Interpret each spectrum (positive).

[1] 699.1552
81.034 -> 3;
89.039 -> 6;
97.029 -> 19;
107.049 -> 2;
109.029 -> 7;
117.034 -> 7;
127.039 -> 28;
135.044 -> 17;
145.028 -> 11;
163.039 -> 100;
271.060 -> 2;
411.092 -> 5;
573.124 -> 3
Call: Tentative composition C33H31O17+. (p = 0.61). CE 27.5.
Annotated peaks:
411.092 = C18H19O11+
163.039 = C9H7O3+
145.028 = C9H5O2+
135.044 = C8H7O2+
127.039 = C6H7O3+
117.034 = C8H5O+
109.029 = C6H5O2+
97.029 = C5H5O2+
89.039 = C7H5+
Ranked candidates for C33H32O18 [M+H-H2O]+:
O=C(O)CCC(=O)OC1CC(OC(=O)C=Cc2ccc(O)c(O)c2)(C(=O)O)CC(OC(=O)C=Cc2ccc(O)c(O)c2)C1OC(=O)CCC(=O)O (0.16)
not listed (0.84)

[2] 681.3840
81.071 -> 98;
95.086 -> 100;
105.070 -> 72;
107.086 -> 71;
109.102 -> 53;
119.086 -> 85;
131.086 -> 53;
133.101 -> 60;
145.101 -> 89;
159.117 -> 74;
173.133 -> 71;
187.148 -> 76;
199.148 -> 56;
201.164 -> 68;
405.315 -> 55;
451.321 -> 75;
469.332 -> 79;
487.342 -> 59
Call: C36H57O12+; most likely C36H56O12 as [M+H]+. No structure assigned. (p = 0.92). CE 27.5.
Annotated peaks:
487.342 = C30H47O5+ (loss of C6H10O7)
469.332 = C30H45O4+
451.321 = C30H43O3+
405.315 = C29H41O+
201.164 = C15H21+
199.148 = C15H19+
187.148 = C14H19+
173.133 = C13H17+
159.117 = C12H15+
145.101 = C11H13+
133.101 = C10H13+
131.086 = C10H11+
119.086 = C9H11+
109.102 = C8H13+
107.086 = C8H11+
105.070 = C8H9+
95.086 = C7H11+
81.071 = C6H9+

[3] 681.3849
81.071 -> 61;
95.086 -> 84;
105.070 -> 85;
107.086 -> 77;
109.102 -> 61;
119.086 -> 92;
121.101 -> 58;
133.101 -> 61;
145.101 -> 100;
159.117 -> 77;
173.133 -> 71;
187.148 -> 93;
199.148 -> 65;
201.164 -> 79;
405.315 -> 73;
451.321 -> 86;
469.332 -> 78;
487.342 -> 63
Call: C36H57O12+; most likely C36H56O12 as [M+H]+. No structure assigned. (p = 0.93). CE 27.5.
Annotated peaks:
487.342 = C30H47O5+ (loss of C6H10O7)
469.332 = C30H45O4+
451.321 = C30H43O3+
405.315 = C29H41O+
201.164 = C15H21+
199.148 = C15H19+
187.148 = C14H19+
173.133 = C13H17+
159.117 = C12H15+
145.101 = C11H13+
133.101 = C10H13+
121.101 = C9H13+
119.086 = C9H11+
109.102 = C8H13+
107.086 = C8H11+
105.070 = C8H9+
95.086 = C7H11+
81.071 = C6H9+

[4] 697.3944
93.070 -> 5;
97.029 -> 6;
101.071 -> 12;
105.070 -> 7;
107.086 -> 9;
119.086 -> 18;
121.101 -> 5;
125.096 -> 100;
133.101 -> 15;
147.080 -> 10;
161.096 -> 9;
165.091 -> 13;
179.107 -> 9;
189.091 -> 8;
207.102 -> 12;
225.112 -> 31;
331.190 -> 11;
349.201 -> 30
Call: Composition C40H57O10+; not identified further. (p = 0.91). CE 27.5.
Annotated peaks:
349.201 = C20H29O5+
331.190 = C20H27O4+
225.112 = C12H17O4+
207.102 = C12H15O3+
189.091 = C12H13O2+
179.107 = C11H15O2+
165.091 = C10H13O2+
161.096 = C11H13O+
147.080 = C10H11O+
133.101 = C10H13+
125.096 = C8H13O+
121.101 = C9H13+
119.086 = C9H11+
107.086 = C8H11+
105.070 = C8H9+
97.029 = C5H5O2+
93.070 = C7H9+

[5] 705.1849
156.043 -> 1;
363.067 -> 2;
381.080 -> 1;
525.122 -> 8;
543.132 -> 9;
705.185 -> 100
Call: C27H38NaO20+; most likely C27H38O20 as [M+Na]+. No structure assigned. (p = 0.95). CE 27.5.
Annotated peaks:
705.185 = precursor
543.132 = C21H28NaO15+ (loss of C6H10O5)
525.122 = C21H26NaO14+ (loss of C6H12O6)
381.080 = C15H18NaO10+

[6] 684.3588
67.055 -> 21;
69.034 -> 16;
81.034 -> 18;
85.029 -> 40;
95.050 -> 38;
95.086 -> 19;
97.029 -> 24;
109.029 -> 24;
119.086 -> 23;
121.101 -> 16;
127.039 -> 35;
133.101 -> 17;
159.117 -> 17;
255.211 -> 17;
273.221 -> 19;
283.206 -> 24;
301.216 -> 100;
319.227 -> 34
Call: C34H54NO13+; most likely C34H50O13 as [M+NH4]+. No structure assigned. (p = 0.96). CE 27.5.
Annotated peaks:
319.227 = C20H31O3+
301.216 = C20H29O2+
283.206 = C20H27O+
273.221 = C19H29O+
255.211 = C19H27+
159.117 = C12H15+
133.101 = C10H13+
127.039 = C6H7O3+
121.101 = C9H13+
119.086 = C9H11+
109.029 = C6H5O2+
97.029 = C5H5O2+
95.086 = C7H11+
95.050 = C6H7O+
85.029 = C4H5O2+
81.034 = C5H5O+
69.034 = C4H5O+
67.055 = C5H7+

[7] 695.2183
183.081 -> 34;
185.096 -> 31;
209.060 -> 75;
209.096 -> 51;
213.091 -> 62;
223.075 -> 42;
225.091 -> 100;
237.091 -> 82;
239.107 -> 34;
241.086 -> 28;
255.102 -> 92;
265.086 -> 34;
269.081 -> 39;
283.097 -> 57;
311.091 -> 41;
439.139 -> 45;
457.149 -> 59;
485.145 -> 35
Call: C32H39O17+; most likely C32H38O17 as [M+H]+. No structure assigned. (p = 0.85). CE 27.5.
Annotated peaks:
485.145 = C25H25O10+
457.149 = C24H25O9+
439.139 = C24H23O8+
311.091 = C18H15O5+
283.097 = C17H15O4+
269.081 = C16H13O4+
265.086 = C17H13O3+
255.102 = C16H15O3+
241.086 = C15H13O3+
239.107 = C16H15O2+
237.091 = C16H13O2+
225.091 = C15H13O2+
223.075 = C15H11O2+
213.091 = C14H13O2+
209.096 = C15H13O+
209.060 = C14H9O2+
185.096 = C13H13O+
183.081 = C13H11O+

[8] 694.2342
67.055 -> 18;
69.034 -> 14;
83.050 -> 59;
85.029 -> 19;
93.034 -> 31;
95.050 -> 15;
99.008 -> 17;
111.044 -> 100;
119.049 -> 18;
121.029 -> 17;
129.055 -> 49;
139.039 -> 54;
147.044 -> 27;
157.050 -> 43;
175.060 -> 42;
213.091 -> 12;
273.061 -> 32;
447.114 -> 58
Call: C32H40NO16+; most likely C32H36O16 as [M+NH4]+. No structure assigned. (p = 0.98). CE 27.5.
Annotated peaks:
447.114 = C18H23O13+
273.061 = C11H13O8+
213.091 = C14H13O2+
175.060 = C7H11O5+
157.050 = C7H9O4+
147.044 = C9H7O2+
139.039 = C7H7O3+
129.055 = C6H9O3+
121.029 = C7H5O2+
119.049 = C8H7O+
111.044 = C6H7O2+
99.008 = C4H3O3+
95.050 = C6H7O+
93.034 = C6H5O+
85.029 = C4H5O2+
83.050 = C5H7O+
69.034 = C4H5O+
67.055 = C5H7+

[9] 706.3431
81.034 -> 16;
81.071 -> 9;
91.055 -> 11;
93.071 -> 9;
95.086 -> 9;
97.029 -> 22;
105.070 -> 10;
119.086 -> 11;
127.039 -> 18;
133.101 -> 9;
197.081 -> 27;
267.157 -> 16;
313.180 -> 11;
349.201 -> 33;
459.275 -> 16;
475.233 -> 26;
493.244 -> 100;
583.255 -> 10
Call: C36H52NO13+; most likely C36H48O13 as [M+NH4]+. No structure assigned. (p = 0.94). CE 27.5.
Annotated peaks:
493.244 = C26H37O9+
475.233 = C26H35O8+
459.275 = C27H39O6+
349.201 = C20H29O5+
313.180 = C20H25O3+
197.081 = C10H13O4+
133.101 = C10H13+
127.039 = C6H7O3+
119.086 = C9H11+
105.070 = C8H9+
97.029 = C5H5O2+
95.086 = C7H11+
93.071 = C7H9+
91.055 = C7H7+
81.071 = C6H9+
81.034 = C5H5O+

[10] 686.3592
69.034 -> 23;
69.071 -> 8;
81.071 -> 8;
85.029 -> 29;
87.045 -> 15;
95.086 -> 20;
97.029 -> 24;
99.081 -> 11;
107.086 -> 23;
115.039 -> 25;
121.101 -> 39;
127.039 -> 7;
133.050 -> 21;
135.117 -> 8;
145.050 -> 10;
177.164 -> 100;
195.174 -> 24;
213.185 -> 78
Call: C30H56NO16+; most likely C30H52O16 as [M+NH4]+. No structure assigned. (p = 0.97). CE 27.5.
Annotated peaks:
213.185 = C13H25O2+
195.174 = C13H23O+
177.164 = C13H21+
145.050 = C6H9O4+
135.117 = C10H15+
133.050 = C5H9O4+
127.039 = C6H7O3+
121.101 = C9H13+
115.039 = C5H7O3+
107.086 = C8H11+
99.081 = C6H11O+
97.029 = C5H5O2+
95.086 = C7H11+
87.045 = C4H7O2+
85.029 = C4H5O2+
81.071 = C6H9+
69.071 = C5H9+
69.034 = C4H5O+

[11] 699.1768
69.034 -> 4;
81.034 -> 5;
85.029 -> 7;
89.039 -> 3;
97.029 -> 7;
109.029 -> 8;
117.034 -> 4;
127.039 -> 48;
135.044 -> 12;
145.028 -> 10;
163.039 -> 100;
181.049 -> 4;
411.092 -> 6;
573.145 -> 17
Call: C30H35O19+; most likely C30H34O19 as [M+H]+. No structure assigned. (p = 0.96). CE 27.5.
Annotated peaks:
573.145 = C24H29O16+ (loss of C6H6O3)
411.092 = C18H19O11+
163.039 = C9H7O3+
145.028 = C9H5O2+
135.044 = C8H7O2+
127.039 = C6H7O3+
117.034 = C8H5O+
109.029 = C6H5O2+
97.029 = C5H5O2+
85.029 = C4H5O2+
81.034 = C5H5O+

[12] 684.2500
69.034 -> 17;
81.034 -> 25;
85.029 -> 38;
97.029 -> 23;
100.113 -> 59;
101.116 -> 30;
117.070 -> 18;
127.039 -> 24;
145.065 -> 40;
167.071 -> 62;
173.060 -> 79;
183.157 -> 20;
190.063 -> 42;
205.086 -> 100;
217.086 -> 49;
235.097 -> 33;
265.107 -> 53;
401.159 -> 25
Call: Composition C31H42NO16+; not identified further. (p = 1.00). CE 27.5.
Annotated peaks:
401.159 = C22H25O7+
265.107 = C14H17O5+
235.097 = C13H15O4+
217.086 = C13H13O3+
205.086 = C12H13O3+
190.063 = C11H10O3+•
173.060 = C11H9O2+
167.071 = C9H11O3+
145.065 = C10H9O+
127.039 = C6H7O3+
117.070 = C9H9+
97.029 = C5H5O2+
85.029 = C4H5O2+
81.034 = C5H5O+
69.034 = C4H5O+

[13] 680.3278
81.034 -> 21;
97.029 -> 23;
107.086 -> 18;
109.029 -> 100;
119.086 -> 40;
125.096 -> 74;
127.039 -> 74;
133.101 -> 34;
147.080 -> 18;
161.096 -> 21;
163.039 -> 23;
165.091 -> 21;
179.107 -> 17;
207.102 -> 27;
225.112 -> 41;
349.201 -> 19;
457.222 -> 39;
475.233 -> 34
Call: C34H50NO13+; most likely C34H46O13 as [M+NH4]+. No structure assigned. (p = 0.96). CE 27.5.
Annotated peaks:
475.233 = C26H35O8+
457.222 = C26H33O7+
349.201 = C20H29O5+
225.112 = C12H17O4+
207.102 = C12H15O3+
179.107 = C11H15O2+
165.091 = C10H13O2+
163.039 = C9H7O3+
161.096 = C11H13O+
147.080 = C10H11O+
133.101 = C10H13+
127.039 = C6H7O3+
125.096 = C8H13O+
119.086 = C9H11+
109.029 = C6H5O2+
107.086 = C8H11+
97.029 = C5H5O2+
81.034 = C5H5O+

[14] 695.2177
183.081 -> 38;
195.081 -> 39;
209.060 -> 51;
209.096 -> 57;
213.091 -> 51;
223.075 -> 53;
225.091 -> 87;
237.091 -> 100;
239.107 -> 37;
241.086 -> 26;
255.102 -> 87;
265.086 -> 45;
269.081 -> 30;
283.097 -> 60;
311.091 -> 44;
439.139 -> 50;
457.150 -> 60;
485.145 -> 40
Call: C32H39O17+; most likely C32H38O17 as [M+H]+. No structure assigned. (p = 0.85). CE 27.5.
Annotated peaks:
485.145 = C25H25O10+
457.150 = C24H25O9+
439.139 = C24H23O8+
311.091 = C18H15O5+
283.097 = C17H15O4+
269.081 = C16H13O4+
265.086 = C17H13O3+
255.102 = C16H15O3+
241.086 = C15H13O3+
239.107 = C16H15O2+
237.091 = C16H13O2+
225.091 = C15H13O2+
223.075 = C15H11O2+
213.091 = C14H13O2+
209.096 = C15H13O+
209.060 = C14H9O2+
195.081 = C14H11O+
183.081 = C13H11O+

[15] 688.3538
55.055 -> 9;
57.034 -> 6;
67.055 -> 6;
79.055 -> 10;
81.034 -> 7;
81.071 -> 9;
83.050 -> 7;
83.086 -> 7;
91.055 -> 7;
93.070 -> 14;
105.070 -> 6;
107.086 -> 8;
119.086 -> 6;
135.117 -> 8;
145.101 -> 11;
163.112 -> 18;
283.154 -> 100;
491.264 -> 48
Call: C33H54NO14+; most likely C33H50O14 as [M+NH4]+. No structure assigned. (p = 0.94). CE 27.5.
Annotated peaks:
491.264 = C27H39O8+ (loss of C6H15NO6)
283.154 = C15H23O5+
163.112 = C11H15O+
145.101 = C11H13+
135.117 = C10H15+
119.086 = C9H11+
107.086 = C8H11+
105.070 = C8H9+
93.070 = C7H9+
91.055 = C7H7+
83.086 = C6H11+
83.050 = C5H7O+
81.071 = C6H9+
81.034 = C5H5O+
79.055 = C6H7+
67.055 = C5H7+
57.034 = C3H5O+
55.055 = C4H7+

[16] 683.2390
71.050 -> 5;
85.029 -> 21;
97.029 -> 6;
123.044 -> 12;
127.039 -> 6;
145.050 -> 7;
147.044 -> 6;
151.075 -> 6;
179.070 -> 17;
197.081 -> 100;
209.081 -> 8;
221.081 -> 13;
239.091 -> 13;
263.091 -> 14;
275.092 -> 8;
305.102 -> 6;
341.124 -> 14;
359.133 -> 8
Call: Composition C28H43O19+; not identified further. (p = 1.00). CE 27.5.
Annotated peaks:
359.133 = C16H23O9+
341.124 = C16H21O8+
305.102 = C16H17O6+
275.092 = C15H15O5+
263.091 = C14H15O5+
239.091 = C12H15O5+
221.081 = C12H13O4+
209.081 = C11H13O4+
197.081 = C10H13O4+
179.070 = C10H11O3+
151.075 = C9H11O2+
147.044 = C9H7O2+
145.050 = C6H9O4+
127.039 = C6H7O3+
123.044 = C7H7O2+
97.029 = C5H5O2+
85.029 = C4H5O2+
71.050 = C4H7O+

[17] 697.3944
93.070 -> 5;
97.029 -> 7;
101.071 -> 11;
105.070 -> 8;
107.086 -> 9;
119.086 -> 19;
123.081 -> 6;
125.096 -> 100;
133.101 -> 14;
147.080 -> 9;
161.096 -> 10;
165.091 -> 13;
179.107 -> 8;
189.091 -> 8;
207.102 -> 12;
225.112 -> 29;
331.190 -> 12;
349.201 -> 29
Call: Composition C40H57O10+; not identified further. (p = 0.91). CE 27.5.
Annotated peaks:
349.201 = C20H29O5+
331.190 = C20H27O4+
225.112 = C12H17O4+
207.102 = C12H15O3+
189.091 = C12H13O2+
179.107 = C11H15O2+
165.091 = C10H13O2+
161.096 = C11H13O+
147.080 = C10H11O+
133.101 = C10H13+
125.096 = C8H13O+
123.081 = C8H11O+
119.086 = C9H11+
107.086 = C8H11+
105.070 = C8H9+
97.029 = C5H5O2+
93.070 = C7H9+

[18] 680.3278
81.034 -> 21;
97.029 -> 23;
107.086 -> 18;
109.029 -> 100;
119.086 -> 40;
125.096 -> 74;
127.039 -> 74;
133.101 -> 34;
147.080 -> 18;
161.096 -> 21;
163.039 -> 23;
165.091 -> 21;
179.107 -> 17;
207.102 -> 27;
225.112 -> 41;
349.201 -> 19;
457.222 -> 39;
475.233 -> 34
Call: C34H50NO13+; most likely C34H46O13 as [M+NH4]+. No structure assigned. (p = 0.96). CE 27.5.
Annotated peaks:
475.233 = C26H35O8+
457.222 = C26H33O7+
349.201 = C20H29O5+
225.112 = C12H17O4+
207.102 = C12H15O3+
179.107 = C11H15O2+
165.091 = C10H13O2+
163.039 = C9H7O3+
161.096 = C11H13O+
147.080 = C10H11O+
133.101 = C10H13+
127.039 = C6H7O3+
125.096 = C8H13O+
119.086 = C9H11+
109.029 = C6H5O2+
107.086 = C8H11+
97.029 = C5H5O2+
81.034 = C5H5O+

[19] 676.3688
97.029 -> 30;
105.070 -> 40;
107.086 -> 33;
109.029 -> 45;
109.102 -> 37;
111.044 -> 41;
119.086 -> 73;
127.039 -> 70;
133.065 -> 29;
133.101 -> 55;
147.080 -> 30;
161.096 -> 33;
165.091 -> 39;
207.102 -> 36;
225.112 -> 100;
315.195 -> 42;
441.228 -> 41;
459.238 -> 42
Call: C36H54NO11+; most likely C36H50O11 as [M+NH4]+. No structure assigned. (p = 0.92). CE 27.5.
Annotated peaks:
459.238 = C26H35O7+
441.228 = C26H33O6+
315.195 = C20H27O3+
225.112 = C12H17O4+
207.102 = C12H15O3+
165.091 = C10H13O2+
161.096 = C11H13O+
147.080 = C10H11O+
133.101 = C10H13+
133.065 = C9H9O+
127.039 = C6H7O3+
119.086 = C9H11+
111.044 = C6H7O2+
109.102 = C8H13+
109.029 = C6H5O2+
107.086 = C8H11+
105.070 = C8H9+
97.029 = C5H5O2+

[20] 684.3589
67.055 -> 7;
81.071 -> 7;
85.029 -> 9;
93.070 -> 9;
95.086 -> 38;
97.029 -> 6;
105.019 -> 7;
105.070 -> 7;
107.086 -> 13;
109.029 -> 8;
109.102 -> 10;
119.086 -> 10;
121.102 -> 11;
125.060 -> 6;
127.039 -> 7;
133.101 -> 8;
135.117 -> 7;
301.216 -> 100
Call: C34H54NO13+; most likely C34H50O13 as [M+NH4]+. No structure assigned. (p = 0.98). CE 27.5.
Annotated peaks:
301.216 = C20H29O2+
135.117 = C10H15+
133.101 = C10H13+
127.039 = C6H7O3+
125.060 = C7H9O2+
121.102 = C9H13+
119.086 = C9H11+
109.102 = C8H13+
109.029 = C6H5O2+
107.086 = C8H11+
105.070 = C8H9+
105.019 = C3H5O4+
97.029 = C5H5O2+
95.086 = C7H11+
93.070 = C7H9+
85.029 = C4H5O2+
81.071 = C6H9+
67.055 = C5H7+

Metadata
Source given for the study: Solidago canadensis
Acquired on: Q Exactive
Title: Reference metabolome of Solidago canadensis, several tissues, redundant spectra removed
